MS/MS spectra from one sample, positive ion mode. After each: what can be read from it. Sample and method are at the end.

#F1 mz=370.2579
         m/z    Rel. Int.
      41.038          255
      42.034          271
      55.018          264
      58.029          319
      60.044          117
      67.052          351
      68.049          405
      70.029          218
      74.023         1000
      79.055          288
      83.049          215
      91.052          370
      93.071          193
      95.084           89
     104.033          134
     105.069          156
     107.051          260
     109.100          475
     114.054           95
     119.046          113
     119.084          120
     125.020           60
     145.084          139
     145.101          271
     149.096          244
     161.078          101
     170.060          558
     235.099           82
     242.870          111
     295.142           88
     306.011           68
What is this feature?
Composition C20H36NO5+; not identified further. (p = 0.96). Eluted at 7.1 min.

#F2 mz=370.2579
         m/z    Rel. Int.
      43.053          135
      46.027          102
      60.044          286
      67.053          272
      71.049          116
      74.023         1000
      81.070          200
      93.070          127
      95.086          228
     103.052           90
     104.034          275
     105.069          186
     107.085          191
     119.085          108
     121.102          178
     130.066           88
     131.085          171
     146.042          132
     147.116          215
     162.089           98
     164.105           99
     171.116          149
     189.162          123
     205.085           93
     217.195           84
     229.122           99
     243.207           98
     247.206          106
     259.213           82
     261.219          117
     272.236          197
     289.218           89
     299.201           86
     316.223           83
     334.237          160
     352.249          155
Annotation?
Composition C20H36NO5+; not identified further. (p = 1.00). Eluted at 7.1 min.

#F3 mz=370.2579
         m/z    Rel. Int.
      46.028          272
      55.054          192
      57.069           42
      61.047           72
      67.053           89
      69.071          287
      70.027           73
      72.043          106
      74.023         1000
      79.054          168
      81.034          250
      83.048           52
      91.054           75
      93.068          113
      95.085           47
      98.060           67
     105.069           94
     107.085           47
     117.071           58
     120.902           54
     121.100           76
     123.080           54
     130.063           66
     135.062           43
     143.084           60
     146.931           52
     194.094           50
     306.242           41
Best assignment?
Composition C20H36NO5+; not identified further. (p = 0.96). Eluted at 7.1 min.

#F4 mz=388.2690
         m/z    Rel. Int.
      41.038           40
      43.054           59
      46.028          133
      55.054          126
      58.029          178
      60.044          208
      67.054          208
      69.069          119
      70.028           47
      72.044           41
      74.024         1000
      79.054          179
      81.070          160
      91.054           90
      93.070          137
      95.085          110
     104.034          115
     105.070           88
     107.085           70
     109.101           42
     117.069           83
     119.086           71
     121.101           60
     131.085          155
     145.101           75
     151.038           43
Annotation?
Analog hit: 4-acetyloxy-2-amino-3,5,14-trihydroxyicos-6-enoic acid | CCCCCCC(O)CCCCCCC=CC(O)C(OC(C)=O)C(O)C(N)C(=O)O | [M+H-H2O]+ | delta -26.0157 | -C2H2. That gives C20H38NO6+. The scaffold is a hypothesis. Eluted at 7.1 min.

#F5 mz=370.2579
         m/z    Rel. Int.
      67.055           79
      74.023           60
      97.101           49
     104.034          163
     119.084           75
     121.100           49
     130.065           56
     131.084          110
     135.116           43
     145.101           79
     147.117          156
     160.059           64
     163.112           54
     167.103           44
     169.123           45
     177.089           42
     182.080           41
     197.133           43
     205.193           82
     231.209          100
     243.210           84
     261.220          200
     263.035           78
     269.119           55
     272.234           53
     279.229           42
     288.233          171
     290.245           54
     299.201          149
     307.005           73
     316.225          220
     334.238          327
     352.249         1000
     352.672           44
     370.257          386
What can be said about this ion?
Composition C20H36NO5+; not identified further. (p = 0.99). Eluted at 7.1 min.

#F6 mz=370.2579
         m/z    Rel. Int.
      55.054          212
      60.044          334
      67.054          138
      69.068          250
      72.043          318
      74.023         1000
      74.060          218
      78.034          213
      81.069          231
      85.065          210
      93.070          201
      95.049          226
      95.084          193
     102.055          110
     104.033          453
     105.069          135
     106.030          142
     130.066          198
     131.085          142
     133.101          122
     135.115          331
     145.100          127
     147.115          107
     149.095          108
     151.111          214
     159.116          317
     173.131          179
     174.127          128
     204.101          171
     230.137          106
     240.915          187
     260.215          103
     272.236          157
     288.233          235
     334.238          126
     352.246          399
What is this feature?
Composition C20H36NO5+; not identified further. (p = 0.99). Eluted at 7.1 min.

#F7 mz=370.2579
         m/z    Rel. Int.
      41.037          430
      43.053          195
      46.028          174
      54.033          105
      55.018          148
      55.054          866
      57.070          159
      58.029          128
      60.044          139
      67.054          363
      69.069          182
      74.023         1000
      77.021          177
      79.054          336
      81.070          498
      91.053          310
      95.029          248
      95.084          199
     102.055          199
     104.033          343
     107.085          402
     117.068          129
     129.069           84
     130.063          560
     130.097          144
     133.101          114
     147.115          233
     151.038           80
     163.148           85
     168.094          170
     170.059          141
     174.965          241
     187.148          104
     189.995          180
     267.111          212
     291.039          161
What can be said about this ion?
Composition C20H36NO5+; not identified further. (p = 0.97). Eluted at 7.1 min.

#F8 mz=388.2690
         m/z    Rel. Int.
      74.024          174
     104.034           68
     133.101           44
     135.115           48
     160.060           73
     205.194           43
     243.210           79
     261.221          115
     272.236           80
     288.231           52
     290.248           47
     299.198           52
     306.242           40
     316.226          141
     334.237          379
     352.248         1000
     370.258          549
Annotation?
Ion C20H38NO6+, likely [M+H]+ of C20H37NO6; structure open. (p = 0.96). Eluted at 7.1 min.

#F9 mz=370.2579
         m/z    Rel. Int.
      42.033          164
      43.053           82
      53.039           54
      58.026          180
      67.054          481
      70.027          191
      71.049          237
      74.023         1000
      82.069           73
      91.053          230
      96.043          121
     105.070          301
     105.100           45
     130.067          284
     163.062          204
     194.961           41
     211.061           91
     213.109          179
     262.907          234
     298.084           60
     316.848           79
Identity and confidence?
Composition C20H36NO5+; not identified further. (p = 0.94). Eluted at 7.2 min.

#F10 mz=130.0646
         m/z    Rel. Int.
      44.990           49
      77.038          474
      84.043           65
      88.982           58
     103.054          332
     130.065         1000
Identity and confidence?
Composition C9H8N+; not identified further. (p = 1.00). Eluted at 7.2 min.

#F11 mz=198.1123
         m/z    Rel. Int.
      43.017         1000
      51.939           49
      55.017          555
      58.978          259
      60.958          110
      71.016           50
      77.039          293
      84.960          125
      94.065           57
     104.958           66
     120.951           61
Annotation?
Composition C10H16NO3+; not identified further. (p = 0.96). Eluted at 7.2 min.

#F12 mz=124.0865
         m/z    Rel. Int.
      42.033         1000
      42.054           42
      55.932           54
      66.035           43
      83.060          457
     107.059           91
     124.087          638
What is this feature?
Composition C6H10N3+; not identified further. (p = 1.00). Eluted at 7.2 min.

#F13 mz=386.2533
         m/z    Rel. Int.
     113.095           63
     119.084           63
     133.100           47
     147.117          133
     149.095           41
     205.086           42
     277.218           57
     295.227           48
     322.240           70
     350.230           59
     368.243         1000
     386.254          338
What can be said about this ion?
Best ion formula, uncertain: C20H36NO6+. (p = 0.53). Eluted at 7.3 min.

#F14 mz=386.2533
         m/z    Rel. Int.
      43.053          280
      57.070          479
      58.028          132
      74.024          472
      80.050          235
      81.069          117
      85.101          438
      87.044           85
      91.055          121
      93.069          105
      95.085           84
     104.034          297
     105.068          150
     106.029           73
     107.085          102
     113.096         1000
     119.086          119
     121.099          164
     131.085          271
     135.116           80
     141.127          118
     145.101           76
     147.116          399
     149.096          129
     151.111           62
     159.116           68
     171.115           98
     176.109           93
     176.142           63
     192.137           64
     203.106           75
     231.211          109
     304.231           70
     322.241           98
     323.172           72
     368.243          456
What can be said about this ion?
Composition C20H36NO6+; not identified further. (p = 0.95). Eluted at 7.3 min.

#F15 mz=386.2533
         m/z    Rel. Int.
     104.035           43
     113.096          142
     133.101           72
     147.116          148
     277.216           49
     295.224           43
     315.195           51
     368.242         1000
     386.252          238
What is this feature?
Best ion formula, uncertain: C20H36NO6+. (p = 0.53). Eluted at 7.3 min.

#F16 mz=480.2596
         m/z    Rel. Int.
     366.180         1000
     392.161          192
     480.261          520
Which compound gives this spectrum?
No annotation. Eluted at 7.3 min.

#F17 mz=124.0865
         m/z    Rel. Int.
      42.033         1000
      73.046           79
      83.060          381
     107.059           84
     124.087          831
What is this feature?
Composition C6H10N3+; not identified further. (p = 1.00). Eluted at 7.3 min.

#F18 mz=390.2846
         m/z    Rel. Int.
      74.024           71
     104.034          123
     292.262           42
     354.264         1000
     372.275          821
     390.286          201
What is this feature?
Ion C20H40NO6+, likely [M+H]+ of C20H39NO6; structure open. Likely class: Fatty Acyls. (p = 0.99). Eluted at 7.3 min.
Structure candidates for C20H39NO6 [M+H]+, most likely first: sphingofungin B, CCCCCCC(O)CCCCCCC=CC(O)C(O)C(O)C(N)C(=O)O (0.33); other (0.67)

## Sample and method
Organism or sample type: Aspergillus section Flavi
Instrument: Agilent Quadrupole Time-of-Flight LC/MS
Preparation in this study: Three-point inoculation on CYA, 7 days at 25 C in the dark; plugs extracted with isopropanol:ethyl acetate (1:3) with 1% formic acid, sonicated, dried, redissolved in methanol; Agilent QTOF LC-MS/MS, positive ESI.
Time: 7 days
Medium: Czapek yeast agar (CYA)
Extract: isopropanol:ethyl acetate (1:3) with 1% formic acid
Material: agar culture plugs
Data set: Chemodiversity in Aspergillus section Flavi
